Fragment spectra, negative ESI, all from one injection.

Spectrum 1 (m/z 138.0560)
95.050 40 C6H7O- (HNCO lost)
120.045 17
123.033 817 C6H5NO2-•
124.036 41
138.056 999 C7H8NO2- precursor
Annotation?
Composition C7H8NO2-; not identified further. Energy setting: 27.5.

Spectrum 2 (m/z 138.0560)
95.050 37 C6H7O- (HNCO lost)
123.032 839 C6H5NO2-•
124.036 41
138.056 999 C7H8NO2- precursor
What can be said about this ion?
Composition C7H8NO2-; not identified further. Energy setting: 27.5.

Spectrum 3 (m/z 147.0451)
55.019 10 C3H3O- (C6H4O lost)
59.014 30 C2H3O2- (C7H4 lost)
61.988 17
71.014 23 C3H3O2- (C6H4 lost)
72.993 6
75.009 13
93.035 10 C6H5O- (C3H2O lost)
119.050 59 C8H7O- (CO lost)
129.020 6
129.035 30 C9H5O- (H2O lost)
133.017 26
147.045 999 C9H7O2- precursor
What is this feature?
Composition C9H7O2-; not identified further. Energy setting: 27.5.

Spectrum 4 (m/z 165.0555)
77.040 53 C6H5- (C3H4O3 lost)
93.035 30
121.029 678 C7H5O2- (C2H4O lost)
122.038 102
150.032 999 C8H6O3-•
151.036 54
165.056 120 C9H9O3- precursor
Which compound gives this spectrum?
Composition C9H9O3-; not identified further. Likely class: Phenols. Energy setting: 27.5.

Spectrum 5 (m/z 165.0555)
72.993 182 C2HO3- (C7H8 lost)
77.040 55 C6H5- (C3H4O3 lost)
93.035 41 C6H5O- (C3H4O2 lost)
119.050 214 C8H7O- (CH2O2 lost)
121.029 999 C7H5O2- (C2H4O lost)
122.033 63
147.045 551 C9H7O2- (H2O lost)
148.048 42
150.032 35
165.055 201 C9H9O3- precursor
Identity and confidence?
Composition C9H9O3-; not identified further. Likely class: Phenylpropanoic acids. Energy setting: 27.5.

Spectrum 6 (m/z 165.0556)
72.993 168 C2HO3- (C7H8 lost)
77.040 44 C6H5- (C3H4O3 lost)
93.035 34
119.050 185 C8H7O- (CH2O2 lost)
121.029 999 C7H5O2- (C2H4O lost)
122.033 74
147.045 519 C9H7O2- (H2O lost)
148.049 38
150.033 38
165.056 179 C9H9O3- precursor
Annotation?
Composition C9H9O3-; not identified further. Likely class: Phenylpropanoic acids. Energy setting: 27.5.

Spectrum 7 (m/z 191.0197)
57.035 58 C3H5O- (C3H2O6 lost)
67.019 32 C4H3O- (C2H4O6 lost)
85.029 307 C4H5O2- (C2H2O5 lost)
87.009 512 C3H3O3- (C3H4O4 lost)
111.009 999 C5H3O3- (CH4O4 lost)
112.012 48
129.020 58 C5H5O4- (CH2O3 lost)
191.020 137 C6H7O7- precursor
What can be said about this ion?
[M-H]- of Citric acid (C6H8O7); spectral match. O=C(O)CC(O)(CC(=O)O)C(=O)O. Class: Organic acids and derivatives > Carboxylic acids and derivatives. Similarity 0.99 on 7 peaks. Energy setting: 27.5.

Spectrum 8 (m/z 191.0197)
57.034 69 C3H5O- (C3H2O6 lost)
59.014 154 C2H3O2- acetate or sugar cross-ring ion
67.019 40 C4H3O- (C2H4O6 lost)
85.030 355 C4H5O2- (C2H2O5 lost)
87.009 488 C3H3O3- (C3H4O4 lost)
111.009 999 C5H3O3- (CH4O4 lost)
129.019 50 C5H5O4- (CH2O3 lost)
191.020 119 C6H7O7- precursor
Identity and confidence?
C6H8O7, seen as [M-H]-. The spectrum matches Citric acid, OC(CC(=O)O)(CC(=O)O)C(=O)O (MSI level 2). (Organic acids and derivatives > Carboxylic acids and derivatives). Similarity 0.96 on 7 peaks. Energy setting: 27.5.

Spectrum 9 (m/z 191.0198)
57.035 70 C3H5O- (C3H2O6 lost)
59.014 150
67.019 26
85.030 328 C4H5O2- (C2H2O5 lost)
87.009 521 C3H3O3- (C3H4O4 lost)
111.009 999 C5H3O3- (CH4O4 lost)
112.012 32
129.019 66 C5H5O4- (CH2O3 lost)
173.009 26 C6H5O6- (H2O lost)
191.020 108 C6H7O7- precursor
Best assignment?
C6H8O7, seen as [M-H]-. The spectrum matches Citric acid, O=C(O)CC(O)(CC(=O)O)C(=O)O (MSI level 2). (Organic acids and derivatives / Carboxylic acids and derivatives). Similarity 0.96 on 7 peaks. Energy setting: 27.5.

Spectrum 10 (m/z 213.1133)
83.050 41 C5H7O- (C6H10O3 lost)
96.960 29
97.066 33
139.113 82 C9H15O- (C2H2O3 lost)
151.113 999 C10H15O- (CH2O3 lost)
152.116 30
169.123 24
183.103 23
213.113 21 C11H17O4- precursor
Best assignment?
Composition C11H17O4-; not identified further. Energy setting: 27.5.

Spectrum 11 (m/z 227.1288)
59.014 999 C2H3O2- (C10H16O2 lost)
97.066 27
116.072 30
123.081 38
140.108 28
167.107 35
227.129 446 C12H19O4- precursor
Identity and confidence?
Composition C12H19O4-; not identified further. Energy setting: 27.5.

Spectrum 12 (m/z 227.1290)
57.034 36 C3H5O- (C9H14O3 lost)
59.014 89 C2H3O2- (C10H16O2 lost)
60.993 10 CHO3- (C11H18O lost)
69.034 33 C4H5O- (C8H14O3 lost)
71.050 8 C4H7O- (C8H12O3 lost)
81.035 16 C5H5O- (C7H14O3 lost)
83.050 31 C5H7O- (C7H12O3 lost)
87.009 7 C3H3O3- (C9H16O lost)
95.050 27 C6H7O- (C6H12O3 lost)
97.066 10 C6H9O- (C6H10O3 lost)
99.926 7
100.040 8
101.024 7 C4H5O3- (C8H14O lost)
109.066 17 C7H9O- (C5H10O3 lost)
111.081 41 C7H11O- (C5H8O3 lost)
121.102 14 C9H13- (C3H6O4 lost)
123.081 8 C8H11O- (C4H8O3 lost)
135.082 61 C9H11O- (C3H8O3 lost)
137.097 13 C9H13O- (C3H6O3 lost)
139.077 12 C8H11O2- (C4H8O2 lost)
139.113 37 C9H15O- (C3H4O3 lost)
147.118 14 C11H15- (CH4O4 lost)
163.113 17 C11H15O- (CH2O2 + H2O lost)
165.092 46 C10H13O2- (C2H6O2 lost)
165.129 69 C11H17O- (CH2O3 lost)
183.102 132 C10H15O3- (C2H4O lost)
191.108 44 C12H15O2- (2 H2O lost)
208.934 9
209.118 132 C12H17O3- (H2O lost)
227.129 999 C12H19O4- precursor
Which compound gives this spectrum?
Composition C12H19O4-; not identified further. Energy setting: 27.5.

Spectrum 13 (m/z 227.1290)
165.128 180 C11H17O- (CH2O3 lost)
183.139 999 C11H19O2- (CO2 lost)
184.142 30
209.118 21
227.129 208 C12H19O4- precursor
Best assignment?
Composition C12H19O4-; not identified further. Likely class: Fatty Acyls. Energy setting: 27.5.

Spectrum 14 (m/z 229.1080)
57.035 167 C3H5O- (C8H12O4 lost)
59.014 44 C2H3O2- (C9H14O3 lost)
83.050 37
95.050 108 C6H7O- (C5H10O4 lost)
97.066 135 C6H9O- (C5H8O4 lost)
121.066 89 C8H9O- (C3H8O4 lost)
123.082 999 C8H11O- (C3H6O4 lost)
167.107 36
229.107 113 C11H17O5- precursor
Which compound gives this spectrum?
Ion C11H17O5-, likely [M-H]- of C11H18O5; structure open. Energy setting: 27.5.

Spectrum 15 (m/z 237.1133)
121.029 43 C7H5O2- (C6H12O2 lost)
123.081 33
133.066 69 C9H9O- (C4H8O3 lost)
149.097 999 C10H13O- (C3H4O3 lost)
237.114 35 C13H17O4- precursor
Identity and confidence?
Composition C13H17O4-; not identified further. Energy setting: 27.5.

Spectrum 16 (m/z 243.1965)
57.034 23 C3H5O- (C11H22O2 lost)
59.014 41 C2H3O2- (C12H24O lost)
61.988 131
71.050 151 C4H7O- (C10H20O2 lost)
85.066 12
153.129 7
155.144 149 C10H19O- (C4H8O2 lost)
169.160 153 C11H21O- (C3H6O2 lost)
181.160 7
197.191 346 C13H25O- (CH2O2 lost)
225.186 28 C14H25O2- (H2O lost)
241.181 35
243.196 999 C14H27O3- precursor
What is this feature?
Composition C14H27O3-; not identified further. Likely class: Fatty Acyls. Energy setting: 27.5.

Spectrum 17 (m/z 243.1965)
59.014 31
61.988 134
116.929 27
195.175 58 C13H23O- (CH4O2 lost)
197.191 889 C13H25O- (CH2O2 lost)
198.194 27
225.186 22
243.197 999 C14H27O3- precursor
Identity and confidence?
Composition C14H27O3-; not identified further. Likely class: Fatty Acyls. Energy setting: 27.5.

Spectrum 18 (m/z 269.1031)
57.035 31 C3H5O-
59.014 87 C2H3O2-
69.034 172 C4H5O-
75.009 23 C2H3O3- (C11H14O3 lost)
78.959 49
83.050 35 C5H7O- (C8H10O5 lost)
89.024 168 C3H5O3- (C10H12O3 lost)
96.960 35
107.050 37 C7H7O- (C6H10O5 lost)
109.029 40 C6H5O2- (C7H12O4 lost)
122.037 46 C7H6O2-•
123.081 28 C8H11O- (C5H6O5 lost)
124.053 32
125.061 242 C7H9O2- (C6H8O4 lost)
133.065 112 C9H9O- (C4H8O5 lost)
136.053 88 C8H8O2-•
139.076 36 C8H11O2- (C5H6O4 lost)
147.081 187 C10H11O- (C3H6O5 lost)
148.053 32
151.076 367 C9H11O2- (C4H6O4 lost)
159.082 44 C11H11O- (C2H6O5 lost)
161.061 118 C10H9O2- (C3H8O4 lost)
161.097 33 C11H13O- (C2H4O5 lost)
163.077 89 C10H11O2- (C3H6O4 lost)
163.114 23 C11H15O- (C2H2O5 lost)
164.085 26
165.092 370 C10H13O2- (C3H4O4 lost)
174.032 23
177.092 368 C11H13O2- (C2H4O4 lost)
189.092 173 C12H13O2- (CH4O4 lost)
192.079 83 C11H12O3-•
207.012 35
207.102 258 C12H15O3- (CH2O3 lost)
225.113 98 C12H17O4- (CO2 lost)
226.931 33
269.103 999 C13H17O6- precursor
Which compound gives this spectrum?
Ion C13H17O6-, likely [M-H]- of C13H18O6; structure open. Energy setting: 27.5.

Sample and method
Species named by the depositors: Triticum aestivum
Instrument: Q Exactive
Title: Reference metabolome of Triticum aestivum, several tissues, redundant spectra removed
